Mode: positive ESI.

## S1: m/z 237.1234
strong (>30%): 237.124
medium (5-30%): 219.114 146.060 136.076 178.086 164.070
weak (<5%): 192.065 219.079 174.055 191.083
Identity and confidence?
The ion is C12H17N2O3+. Estimated probability 0.99. Eluted at 1.9 min.
Assigned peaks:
- 237.124: precursor
- 219.114: C12H15N2O2+ loss of H2O
- 192.065: C10H10NO3+ loss of C2H7N
- 178.086: C10H12NO2+ loss of C2H5NO
- 174.055: C10H8NO2+ loss of C2H9NO
- 164.070: C9H10NO2+ loss of C3H7NO
- 146.060: C9H8NO+ loss of C3H9NO2
- 136.076: C8H10NO+ loss of C4H7NO2

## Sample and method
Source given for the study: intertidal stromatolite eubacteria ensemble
Mass spectrometer: Q Exactive
Sample metadata: setting: stromatolite barrage pool; extract: methanol (100%); material: pool water (dissolved organic matter); method: C18 reverse phase, positive ESI, Q Exactive; site: S5
Study: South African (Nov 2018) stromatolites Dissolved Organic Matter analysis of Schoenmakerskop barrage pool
